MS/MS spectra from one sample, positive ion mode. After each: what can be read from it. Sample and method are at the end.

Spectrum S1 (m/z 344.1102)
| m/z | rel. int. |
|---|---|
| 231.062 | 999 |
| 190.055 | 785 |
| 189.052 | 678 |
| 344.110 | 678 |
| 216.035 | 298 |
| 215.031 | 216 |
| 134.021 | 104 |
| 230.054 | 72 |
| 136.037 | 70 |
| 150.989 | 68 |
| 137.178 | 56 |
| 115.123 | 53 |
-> No confident match or formula. Observed at 407 s.

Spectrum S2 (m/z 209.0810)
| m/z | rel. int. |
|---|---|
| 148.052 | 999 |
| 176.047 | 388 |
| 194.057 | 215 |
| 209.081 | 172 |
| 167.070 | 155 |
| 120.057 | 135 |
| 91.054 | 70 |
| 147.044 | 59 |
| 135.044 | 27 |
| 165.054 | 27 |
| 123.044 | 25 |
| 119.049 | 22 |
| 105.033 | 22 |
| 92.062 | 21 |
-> Composition C11H13O4+; not identified further. Class: Indanes. Confidence 1.00. Observed at 409 s.
Peak assignments: m/z 91.054 C7H7+; m/z 120.057 C8H8O+•; m/z 147.044 C9H7O2+ (loss of C2H6O2); m/z 148.052 C9H8O2+•; m/z 167.070 C9H11O3+ (loss of C2H2O); m/z 176.047 C10H8O3+•; m/z 194.057 C10H10O4+•; m/z 209.081 C11H13O4+ (precursor)

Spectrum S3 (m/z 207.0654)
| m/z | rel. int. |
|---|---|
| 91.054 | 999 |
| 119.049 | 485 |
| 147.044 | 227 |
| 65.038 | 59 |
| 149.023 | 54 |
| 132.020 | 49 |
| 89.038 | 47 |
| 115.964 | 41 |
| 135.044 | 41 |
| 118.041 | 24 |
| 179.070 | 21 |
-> Composition C11H11O4+; not identified further. Class: Cinnamic acids and derivatives. Confidence 1.00. Observed at 412 s.
Peak assignments: m/z 65.038 C5H5+; m/z 89.038 C7H5+; m/z 91.054 C7H7+; m/z 119.049 C8H7O+ (loss of C3H4O3); m/z 135.044 C8H7O2+ (loss of C3H4O2); m/z 147.044 C9H7O2+ (loss of C2H4O2); m/z 149.023 C8H5O3+ (loss of C3H6O)

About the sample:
Organism or sample type: Piper arboreum
Preparation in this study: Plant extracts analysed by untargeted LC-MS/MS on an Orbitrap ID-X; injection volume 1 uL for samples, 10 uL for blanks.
Study design: Test dataset for a metabolomics workshop on feature-based molecular networking. Extracts of three Piper species were analysed by untargeted LC-MS/MS with blanks and system suitability runs.
Method: Orbitrap ID-X, LC-MS/MS
Project: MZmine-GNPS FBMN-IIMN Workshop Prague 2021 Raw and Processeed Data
